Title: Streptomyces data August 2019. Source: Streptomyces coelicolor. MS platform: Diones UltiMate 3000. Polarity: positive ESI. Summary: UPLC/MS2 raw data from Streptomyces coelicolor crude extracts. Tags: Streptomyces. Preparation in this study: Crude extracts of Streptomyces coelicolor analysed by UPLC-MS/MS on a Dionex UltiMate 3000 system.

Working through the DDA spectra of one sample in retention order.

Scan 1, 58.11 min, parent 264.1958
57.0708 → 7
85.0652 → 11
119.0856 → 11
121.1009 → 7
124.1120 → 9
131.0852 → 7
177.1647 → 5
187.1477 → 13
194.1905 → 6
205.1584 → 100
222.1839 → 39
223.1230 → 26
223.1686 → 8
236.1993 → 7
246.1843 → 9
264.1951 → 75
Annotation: Ion formula C16H26NO2+; adduct and structure open.
Fragment ions: 264.1951 C16H26NO2+ (precursor); 246.1843 C16H24NO+; 236.1993 C15H26NO+; 223.1686 C14H23O2+; 222.1839 C14H24NO+; 205.1584 C14H21O+; 194.1905 C13H24N+; 187.1477 C14H19+; 177.1647 C13H21+; 131.0852 C10H11+; 124.1120 C8H14N+; 121.1009 C9H13+; 119.0856 C9H11+; 85.0652 C5H9O+; 57.0708 C4H9+

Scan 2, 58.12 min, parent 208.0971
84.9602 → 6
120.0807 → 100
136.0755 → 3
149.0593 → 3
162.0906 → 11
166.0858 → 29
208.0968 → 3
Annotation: N-acetylphenylalanine, C11H13NO3, [M+H]+, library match (level 2). SMILES CC(=O)NC(Cc1ccccc1)C(=O)O.
Fragment ions: 208.0968 C11H14NO3+ (precursor); 166.0858 C9H12NO2+; 162.0906 C10H12NO+; 149.0593 C9H9O2+ from *C(Cc1ccccc1)C(=O)O; 120.0807 C8H10N+ phenylalanine immonium

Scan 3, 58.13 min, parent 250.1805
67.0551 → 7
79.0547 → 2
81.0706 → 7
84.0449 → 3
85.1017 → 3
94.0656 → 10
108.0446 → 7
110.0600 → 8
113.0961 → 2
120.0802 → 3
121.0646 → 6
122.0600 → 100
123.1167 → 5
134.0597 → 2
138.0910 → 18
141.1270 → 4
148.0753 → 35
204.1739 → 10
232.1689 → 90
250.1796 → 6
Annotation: Ion formula C15H24NO2+; adduct and structure open.
Fragment ions: 250.1796 C15H24NO2+ (precursor); 232.1689 C15H22NO+; 204.1739 C14H22N+; 148.0753 C9H10NO+; 138.0910 C8H12NO+; 123.1167 C9H15+; 122.0600 C7H8NO+; 121.0646 C8H9O+; 110.0600 C6H8NO+; 108.0446 C6H6NO+; 94.0656 C6H8N+; 81.0706 C6H9+; 67.0551 C5H7+

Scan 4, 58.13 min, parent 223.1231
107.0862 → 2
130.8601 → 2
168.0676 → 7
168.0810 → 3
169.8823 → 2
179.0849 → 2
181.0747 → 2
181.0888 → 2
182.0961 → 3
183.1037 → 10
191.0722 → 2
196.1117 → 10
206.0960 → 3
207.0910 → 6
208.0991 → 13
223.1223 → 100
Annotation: Ion formula C15H15N2+; adduct and structure open.
Fragment ions: 223.1223 C15H15N2+ (precursor); 207.0910 C14H11N2+; 206.0960 C15H12N+; 196.1117 C14H14N+; 182.0961 C13H12N+; 181.0747 C12H9N2+; 179.0849 C14H11+; 168.0810 C12H10N+; 107.0862 C8H11+

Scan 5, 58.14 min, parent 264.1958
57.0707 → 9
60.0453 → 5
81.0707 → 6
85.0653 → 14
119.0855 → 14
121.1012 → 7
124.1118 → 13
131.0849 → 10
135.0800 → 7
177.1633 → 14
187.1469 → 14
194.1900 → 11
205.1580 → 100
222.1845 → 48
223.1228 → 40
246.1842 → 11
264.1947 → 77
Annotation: Ion formula C16H26NO2+; adduct and structure open.
Fragment ions: 264.1947 C16H26NO2+ (precursor); 246.1842 C16H24NO+; 222.1845 C14H24NO+; 205.1580 C14H21O+; 194.1900 C13H24N+; 187.1469 C14H19+; 177.1633 C13H21+; 135.0800 C9H11O+; 131.0849 C10H11+; 124.1118 C8H14N+; 121.1012 C9H13+; 119.0855 C9H11+; 85.0653 C5H9O+; 81.0707 C6H9+; 60.0453 C2H6NO+; 57.0707 C4H9+

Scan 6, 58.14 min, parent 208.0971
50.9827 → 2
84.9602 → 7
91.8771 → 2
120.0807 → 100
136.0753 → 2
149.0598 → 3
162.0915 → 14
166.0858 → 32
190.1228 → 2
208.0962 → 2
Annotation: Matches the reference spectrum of N-acetylphenylalanine. Formula C11H13NO3, ion [M+H]+, structure CC(=O)NC(Cc1ccccc1)C(=O)O.
Fragment ions: 208.0962 C11H14NO3+ (precursor); 166.0858 C9H12NO2+; 162.0915 C10H12NO+; 149.0598 C9H9O2+ from *C(Cc1ccccc1)C(=O)O; 120.0807 C8H10N+ phenylalanine immonium

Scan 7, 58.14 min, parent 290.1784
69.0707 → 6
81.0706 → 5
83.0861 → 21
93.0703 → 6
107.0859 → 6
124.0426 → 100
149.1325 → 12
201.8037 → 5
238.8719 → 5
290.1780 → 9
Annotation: Ion formula C14H28NO3S+; adduct and structure open.
Fragment ions: 290.1780 C14H28NO3S+ (precursor); 149.1325 C11H17+; 124.0426 C3H10NO2S+; 107.0859 C8H11+; 93.0703 C7H9+; 83.0861 C6H11+; 81.0706 C6H9+; 69.0707 C5H9+

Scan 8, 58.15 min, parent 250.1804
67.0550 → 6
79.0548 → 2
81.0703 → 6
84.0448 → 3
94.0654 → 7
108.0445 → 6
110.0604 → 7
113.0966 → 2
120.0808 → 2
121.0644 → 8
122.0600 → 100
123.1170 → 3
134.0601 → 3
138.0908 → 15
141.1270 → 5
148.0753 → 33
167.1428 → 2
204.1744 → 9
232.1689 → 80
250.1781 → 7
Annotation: Likely formula C15H23NO2 ([M+H]+, ion C15H24NO2+).
Fragment ions: 250.1781 C15H24NO2+ (precursor); 232.1689 C15H22NO+; 204.1744 C14H22N+; 148.0753 C9H10NO+; 141.1270 C9H17O+; 138.0908 C8H12NO+; 122.0600 C7H8NO+; 121.0644 C8H9O+; 110.0604 C6H8NO+; 108.0445 C6H6NO+; 94.0654 C6H8N+; 81.0703 C6H9+; 67.0550 C5H7+

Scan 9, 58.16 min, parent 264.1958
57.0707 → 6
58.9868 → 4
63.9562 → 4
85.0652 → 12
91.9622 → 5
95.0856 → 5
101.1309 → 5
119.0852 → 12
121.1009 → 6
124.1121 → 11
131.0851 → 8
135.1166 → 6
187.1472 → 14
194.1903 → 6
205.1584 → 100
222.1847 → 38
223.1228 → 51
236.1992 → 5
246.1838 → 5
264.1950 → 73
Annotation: Ion formula C16H26NO2+; adduct and structure open.
Fragment ions: 264.1950 C16H26NO2+ (precursor); 246.1838 C16H24NO+; 236.1992 C15H26NO+; 222.1847 C14H24NO+; 205.1584 C14H21O+; 194.1903 C13H24N+; 187.1472 C14H19+; 135.1166 C10H15+; 131.0851 C10H11+; 124.1121 C8H14N+; 121.1009 C9H13+; 119.0852 C9H11+; 101.1309 C7H17+; 95.0856 C7H11+; 85.0652 C5H9O+; 57.0707 C4H9+

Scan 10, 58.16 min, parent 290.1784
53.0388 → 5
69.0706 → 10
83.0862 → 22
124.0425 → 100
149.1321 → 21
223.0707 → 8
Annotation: Ion formula C14H28NO3S+; adduct and structure open.
Fragment ions: 149.1321 C11H17+; 124.0425 C3H10NO2S+; 83.0862 C6H11+; 69.0706 C5H9+; 53.0388 C4H5+

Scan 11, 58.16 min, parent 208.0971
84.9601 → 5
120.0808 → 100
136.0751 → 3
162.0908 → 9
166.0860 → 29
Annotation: Ion formula C11H14NO3+; adduct and structure open.
Fragment ions: 166.0860 C9H12NO2+; 162.0908 C10H12NO+; 120.0808 C8H10N+

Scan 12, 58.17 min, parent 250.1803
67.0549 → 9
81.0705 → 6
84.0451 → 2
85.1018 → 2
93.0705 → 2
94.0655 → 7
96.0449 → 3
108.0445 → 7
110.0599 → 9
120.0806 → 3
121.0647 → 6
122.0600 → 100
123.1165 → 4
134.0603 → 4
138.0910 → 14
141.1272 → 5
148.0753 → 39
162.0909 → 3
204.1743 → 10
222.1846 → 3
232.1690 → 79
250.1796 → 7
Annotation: Likely formula C15H23NO2 ([M+H]+, ion C15H24NO2+).
Fragment ions: 250.1796 C15H24NO2+ (precursor); 232.1690 C15H22NO+; 204.1743 C14H22N+; 148.0753 C9H10NO+; 141.1272 C9H17O+; 138.0910 C8H12NO+; 123.1165 C9H15+; 122.0600 C7H8NO+; 121.0647 C8H9O+; 110.0599 C6H8NO+; 108.0445 C6H6NO+; 94.0655 C6H8N+; 81.0705 C6H9+; 67.0549 C5H7+
